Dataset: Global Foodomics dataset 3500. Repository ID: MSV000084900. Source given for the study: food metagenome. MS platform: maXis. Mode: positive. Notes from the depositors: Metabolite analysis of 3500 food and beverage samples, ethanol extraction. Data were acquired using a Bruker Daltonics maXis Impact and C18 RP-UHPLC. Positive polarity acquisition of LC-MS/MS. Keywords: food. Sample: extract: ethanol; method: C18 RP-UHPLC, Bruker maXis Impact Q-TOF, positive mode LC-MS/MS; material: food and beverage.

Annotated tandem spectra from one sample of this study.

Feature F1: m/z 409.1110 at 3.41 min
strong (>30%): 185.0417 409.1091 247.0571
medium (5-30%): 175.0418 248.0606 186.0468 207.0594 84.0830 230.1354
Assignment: Ion C17H22NaO10+, likely [M+Na]+ of C17H22O10; structure open.
Peaks: 409.1091: precursor; 247.0571: C11H12NaO5+; 185.0417: C6H10NaO5+

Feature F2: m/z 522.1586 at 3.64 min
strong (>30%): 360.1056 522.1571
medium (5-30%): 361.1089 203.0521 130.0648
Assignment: Ion C22H29NNaO12+, likely [M+Na]+ of C22H29NO12; structure open. Class: Indoles and derivatives.
Peaks: 522.1571: precursor; 360.1056: C16H19NNaO7+; 203.0521: C6H12NaO6+; 130.0648: C9H8N+
Ranked candidates for C22H29NO12 [M+Na]+: O=C(Cc1c[nH]c2ccccc12)OC1C(O)C(O)C(O)C(OC2OC(CO)C(O)C(O)C2O)C1O (8%); O=C(Cc1c[nH]c2ccccc12)OC1C(OC2(CO)OC(CO)C(O)C2O)OC(CO)C(O)C1O (in silico) (5%); O=C(Cc1c[nH]c2ccccc12)OCC1OC(OC2(CO)OC(CO)C(O)C2O)C(O)C(O)C1O (5%); other (82%)

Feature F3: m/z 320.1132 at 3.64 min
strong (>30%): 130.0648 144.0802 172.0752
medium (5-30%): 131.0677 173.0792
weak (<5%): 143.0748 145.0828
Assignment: Composition C16H18NO6+; not identified further.
Peaks: 172.0752: C11H10NO+; 144.0802: C10H10N+; 130.0648: C9H8N+

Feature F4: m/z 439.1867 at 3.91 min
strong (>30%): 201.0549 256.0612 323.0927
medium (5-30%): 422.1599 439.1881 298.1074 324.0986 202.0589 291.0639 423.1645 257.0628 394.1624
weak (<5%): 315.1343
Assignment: Tentative composition C24H27N2O6+.
Peaks: 439.1881: precursor; 422.1599: C24H24NO6+; 323.0927: C22H13NO2+•; 315.1343: C17H19N2O4+; 298.1074: C17H16NO4+; 291.0639: C18H11O4+; 256.0612: C14H10NO4+; 201.0549: C12H9O3+

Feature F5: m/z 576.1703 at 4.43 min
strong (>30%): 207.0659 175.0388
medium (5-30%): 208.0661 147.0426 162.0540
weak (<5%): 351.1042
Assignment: Composition C27H30NO13+; not identified further.
Peaks: 207.0659: C11H11O4+; 175.0388: C10H7O3+; 162.0540: C9H8NO2+

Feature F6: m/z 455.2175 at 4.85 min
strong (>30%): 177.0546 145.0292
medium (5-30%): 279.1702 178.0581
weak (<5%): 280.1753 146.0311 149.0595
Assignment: Ion C25H31N2O6+, likely [M+H]+ of C25H30N2O6; structure open. Class: Cinnamic acids and derivatives.
Peaks: 279.1702: C15H23N2O3+; 177.0546: C10H9O3+; 149.0595: C9H9O2+; 145.0292: C9H5O2+
Ranked candidates for C25H30N2O6 [M+H]+: COc1cc(C=CC(=O)NCCCCCNC(=O)C=Cc2ccc(O)c(OC)c2)ccc1O (in silico) (21%); other (79%)

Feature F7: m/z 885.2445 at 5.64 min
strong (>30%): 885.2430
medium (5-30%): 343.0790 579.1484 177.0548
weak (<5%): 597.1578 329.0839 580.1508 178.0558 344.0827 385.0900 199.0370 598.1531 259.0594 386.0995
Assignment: [M+Na]+ of C40H46O21: COc1cc(C=CC(=O)OCC2OC(COC(C)=O)(OC3OC(COC(C)=O)C(OC(C)=O)C(O)C3OC(C)=O)C(OC(=O)C=Cc3ccc(O)c(OC)c3)C2O)ccc1O, or an isomer much like it. Class: Carboxylic acids and derivatives.
Peaks: 885.2430: precursor; 343.0790: C16H16NaO7+; 329.0839: C12H18NaO9+; 259.0594: C14H11O5+; 199.0370: C10H8NaO3+; 177.0548: C10H9O3+
Ranked candidates for C40H46O21 [M+Na]+: COc1cc(C=CC(=O)OCC2OC(COC(C)=O)(OC3OC(COC(C)=O)C(OC(C)=O)C(O)C3OC(C)=O)C(OC(=O)C=Cc3ccc(O)c(OC)c3)C2O)ccc1O (18%); COc1cc(C=CC(=O)OCC2OC(COC(C)=O)(OC3OC(COC(C)=O)C(O)C(OC(C)=O)C3OC(C)=O)C(OC(=O)C=Cc3ccc(O)c(OC)c3)C2O)ccc1O (10%); COc1cc(C=CC(=O)OCC2OC(COC(C)=O)(OC3OC(COC(C)=O)C(OC(C)=O)C(OC(C)=O)C3O)C(OC(=O)C=Cc3ccc(O)c(OC)c3)C2O)ccc1O (6%); COc1cc(C=CC(=O)OCC2OC(CO)(OC3OC(COC(C)=O)C(OC(C)=O)C(O)C3OC(C)=O)C(OC(=O)C=Cc3ccc(OC(C)=O)c(OC)c3)C2O)ccc1O (in silico) (4%); other (62%)

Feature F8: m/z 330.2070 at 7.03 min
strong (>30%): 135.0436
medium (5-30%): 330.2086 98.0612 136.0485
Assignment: Composition C20H28NO3+; not identified further. Class: Benzodioxoles.
Peaks: 330.2086: precursor; 135.0436: C8H7O2+

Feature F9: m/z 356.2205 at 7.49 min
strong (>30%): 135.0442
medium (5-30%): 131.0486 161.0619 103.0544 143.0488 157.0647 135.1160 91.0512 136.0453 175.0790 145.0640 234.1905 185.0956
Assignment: Composition C22H30NO3+; not identified further. Class: Benzodioxoles.
Peaks: 185.0956: C13H13O+; 157.0647: C11H9O+; 145.0640: C10H9O+; 143.0488: C10H7O+; 135.1160: C10H15+; 135.0442: C8H7O2+; 131.0486: C9H7O+; 103.0544: C8H7+
